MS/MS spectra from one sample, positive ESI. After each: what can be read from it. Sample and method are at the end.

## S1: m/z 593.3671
tall (over 25%)	253.1946 [C19H25+],271.2051 [C19H27O+],157.1009 [C12H13+],575.3566 [C33H51O8+ (H2O lost)]
medium (5 to 25%)	85.0283 [C4H5O2+],433.2573 [C25H37O6+],147.1165 [C11H15+],159.1165 [C12H15+],254.1982,121.1010,109.1010 [C8H13+],85.0646 [C5H9O+],127.0387 [C6H7O3+],113.0595 [C6H9O2+]
Call: The ion is C33H53O9+. Class: Steroids and steroid derivatives. RT = 279 s

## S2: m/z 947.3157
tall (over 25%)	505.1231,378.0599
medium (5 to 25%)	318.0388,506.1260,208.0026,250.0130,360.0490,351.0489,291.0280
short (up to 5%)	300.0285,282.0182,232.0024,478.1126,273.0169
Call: Unassigned. RT = 283 s

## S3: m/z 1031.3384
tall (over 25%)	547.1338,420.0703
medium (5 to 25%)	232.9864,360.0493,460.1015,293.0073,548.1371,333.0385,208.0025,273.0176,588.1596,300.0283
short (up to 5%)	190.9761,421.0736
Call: Unknown. RT = 283 s

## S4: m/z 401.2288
tall (over 25%)	401.2286 [C22H34NaO5+ (precursor)],247.1662 [C14H24NaO2+]
medium (5 to 25%)	248.1696,177.0518 [C8H10NaO3+]
short (up to 5%)	193.0469,303.0856
Call: C22H34NaO5+; most likely C22H34O5 as [M+Na]+. No structure assigned. Class: Prenol lipids. RT = 286 s.
Candidates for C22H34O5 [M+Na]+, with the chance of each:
- Tricycloalternarene 7b, COC1CCC2=C(CC3C(C(C)CCC(O)C(C)(C)O)=CCC3(C)O2)C1=O: 0.09
- Tricycloalternarene 7a, COC1CCC(=O)C2=C1OC1(C)CC=C(C(C)CCC(O)C(C)(C)O)C1C2: 0.07
- none of these: 0.84

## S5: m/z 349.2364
tall (over 25%)	349.2361 [C21H33O4+ (precursor)],221.1167 [C13H17O3+],81.0697 [C6H9+],331.2256 [C21H31O3+ (H2O lost)],123.0438 [C7H7O2+],209.1895 [C14H25O+],313.2154 [C21H29O2+ (2 H2O lost)],109.1010 [C8H13+]
medium (5 to 25%)	95.0853 [C7H11+],141.0544 [C7H9O3+],95.0490 [C6H7O+],85.0646 [C5H9O+],203.1062 [C13H15O2+],99.0803 [C6H11O+]
Call: The ion is C21H33O4+. Class: Prenol lipids. RT = 291 s

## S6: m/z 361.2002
tall (over 25%)	343.1894 [C21H27O4+ (H2O lost)],123.0438 [C7H7O2+],325.1790 [C21H25O3+ (2 H2O lost)],203.1427 [C14H19O+],297.1840 [C20H25O2+ (CH2O2 + H2O lost)],95.0490 [C6H7O+],315.1945 [C20H27O3+ (CH2O2 lost)],361.1996 [C21H29O5+ (precursor)],95.0853 [C7H11+],141.0544 [C7H9O3+],145.1008 [C11H13+],147.1165 [C11H15+],221.1527 [C14H21O2+]
medium (5 to 25%)	175.1478 [C13H19+]
Call: The ion is C21H29O5+. Class: Prenol lipids. RT = 279 s

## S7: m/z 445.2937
tall (over 25%)	409.2726 [C27H37O3+ (2 H2O lost)],445.2941 [C27H41O5+ (precursor)],427.2830 [C27H39O4+ (H2O lost)]
medium (5 to 25%)	301.0699,313.2155 [C21H29O2+],410.2761,391.2622 [C27H35O2+ (3 H2O lost)],390.0703,341.2101 [C22H29O3+],427.0573
short (up to 5%)	295.2052 [C21H27O+],283.0590,267.1743 [C19H23O+],219.1739 [C15H23O+]
Call: The ion is C27H41O5+. RT = 285 s

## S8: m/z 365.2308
tall (over 25%)	365.2296 [C21H33O5+ (precursor)],329.2104 [C21H29O3+ (2 H2O lost)],347.2206 [C21H31O4+ (H2O lost)],189.1634 [C14H21+],123.0439 [C7H7O2+],221.1165 [C13H17O3+],193.0834,109.1010 [C8H13+],319.0595,311.1998 [C21H27O2+ (3 H2O lost)],141.0544 [C7H9O3+],347.0545
medium (5 to 25%)	119.0853 [C9H11+],95.0490 [C6H7O+]
Call: The ion is C21H33O5+. RT = 279 s

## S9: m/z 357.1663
tall (over 25%)	357.1662 [C19H26NaO5+ (precursor)],177.0518 [C8H10NaO3+],203.1038 [C11H16NaO2+]
short (up to 5%)	204.1071,178.0552,339.0852,218.0782,297.1450,211.1435,272.0919,300.0880
Call: C19H26NaO5+; most likely C19H26O5 as [M+Na]+. No structure assigned. RT = 287 s

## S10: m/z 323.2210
tall (over 25%)	137.0595 [C8H9O2+],109.0646 [C7H9O+],71.0491 [C4H7O+],135.1166 [C10H15+],95.0854 [C7H11+],81.0698 [C6H9+],323.2210 [C19H31O4+ (precursor)],273.1844 [C18H25O2+ (CH6O2 lost)],93.0697 [C7H9+],121.1009,107.0854 [C8H11+]
medium (5 to 25%)	62.0601,291.1949 [C18H27O3+ (CH4O lost)],147.0803 [C10H11O+]
Call: The ion is C19H31O4+. RT = 284 s

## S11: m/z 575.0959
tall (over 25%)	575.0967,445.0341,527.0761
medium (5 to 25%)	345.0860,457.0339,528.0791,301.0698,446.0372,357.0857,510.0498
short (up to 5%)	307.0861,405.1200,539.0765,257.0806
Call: Not annotated. RT = 290 s

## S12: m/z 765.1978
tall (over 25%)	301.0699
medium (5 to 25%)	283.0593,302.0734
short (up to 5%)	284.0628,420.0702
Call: Not annotated. RT = 287 s

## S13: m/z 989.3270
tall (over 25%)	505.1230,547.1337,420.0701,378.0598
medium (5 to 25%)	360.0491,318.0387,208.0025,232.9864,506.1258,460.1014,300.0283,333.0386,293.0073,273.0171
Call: Unassigned. RT = 282 s

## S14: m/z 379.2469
tall (over 25%)	343.2257 [C22H31O3+ (2 H2O lost)],123.0437 [C7H7O2+],189.1634 [C14H21+],132.0805,361.2365 [C22H33O4+ (H2O lost)],95.0489 [C6H7O+],155.0699 [C8H11O3+],121.1009,187.1477 [C14H19+],109.1010 [C8H13+],311.1995 [C21H27O2+ (CH8O3 lost)],145.1008 [C11H13+],91.0540 [C7H7+],119.0853 [C9H11+]
Call: The ion is C22H35O5+. Class: Prenol lipids. RT = 290 s

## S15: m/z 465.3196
tall (over 25%)	465.3195 [C27H45O6+ (precursor)],447.3094 [C27H43O5+ (H2O lost)],299.2362 [C21H31O+],85.0647 [C5H9O+],113.0595 [C6H9O2+],281.2258,411.2881 [C27H39O3+ (3 H2O lost)],269.1895,429.2985 [C27H41O4+ (2 H2O lost)],287.2002 [C19H27O2+]
medium (5 to 25%)	151.0726,393.2781 [C27H37O2+ (H8O4 lost)],187.1479 [C14H19+],147.1164 [C11H15+]
Call: The ion is C27H45O6+. Class: Steroids and steroid derivatives. RT = 283 s

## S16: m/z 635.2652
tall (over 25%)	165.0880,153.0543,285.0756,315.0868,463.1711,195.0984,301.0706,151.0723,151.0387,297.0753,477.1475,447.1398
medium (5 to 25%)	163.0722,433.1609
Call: Unassigned. RT = 289 s

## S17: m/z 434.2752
tall (over 25%)	134.0962 [C9H12N+],417.2489 [C22H33N4O4+ (NH3 lost)],143.0813 [C6H11N2O2+],304.1650 [C16H22N3O3+],273.2119,272.2089,415.3107
medium (5 to 25%)	378.0498,238.1545 [C12H20N3O2+],58.0654 [C3H8N+],359.0406,219.1126 [C12H15N2O2+],416.0604,271.2054 [C19H27O+]
Call: C22H36N5O4+; most likely C22H32N4O4 as [M+NH4]+. No structure assigned. Class: Carboxylic acids and derivatives. RT = 278 s

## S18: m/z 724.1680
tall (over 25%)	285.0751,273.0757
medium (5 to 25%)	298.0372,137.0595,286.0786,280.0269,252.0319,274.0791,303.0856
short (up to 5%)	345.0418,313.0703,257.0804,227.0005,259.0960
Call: No annotation. RT = 281 s

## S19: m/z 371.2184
tall (over 25%)	371.2182 [C21H32NaO4+ (precursor)]
medium (5 to 25%)	163.0362 [C7H8NaO3+],231.1714 [C14H24NaO+]
short (up to 5%)	147.0648 [C6H11O4+],129.0543 [C6H9O3+],101.0595 [C5H9O2+],111.0439 [C6H7O2+],232.1751,95.0854 [C7H11+],97.1010 [C7H13+],57.0701 [C4H9+],71.0854 [C5H11+],93.0697 [C7H9+],164.0397
Call: C21H32NaO4+; most likely C21H32O4 as [M+Na]+. No structure assigned. RT = 290 s

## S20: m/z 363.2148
tall (over 25%)	363.2169 [C21H31O5+ (precursor)],123.0438 [C7H7O2+],345.2049 [C21H29O4+ (H2O lost)],223.1686 [C14H23O2+],327.1946 [C21H27O3+ (2 H2O lost)],107.0853 [C8H11+],205.1584 [C14H21O+],95.0853 [C7H11+]
medium (5 to 25%)	309.1839 [C21H25O2+ (3 H2O lost)],95.0489 [C6H7O+],141.0543 [C7H9O3+],81.0697 [C6H9+],201.0906 [C13H13O2+],299.1997 [C20H27O2+ (CH2O2 + H2O lost)]
Call: The ion is C21H31O5+. Class: Prenol lipids. RT = 284 s

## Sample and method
Source: Alternaria
Acquired on: Q Exactive
Preparation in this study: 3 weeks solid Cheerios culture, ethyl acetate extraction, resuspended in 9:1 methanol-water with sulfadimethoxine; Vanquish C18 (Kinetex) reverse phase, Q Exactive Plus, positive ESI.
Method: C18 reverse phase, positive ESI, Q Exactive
Extract: ethyl acetate
Material: fungal culture extract
Time: 3 weeks
Data set: Chemical and Genetic Fungal Diversity
Keywords: LCMS, ALTERNARIA
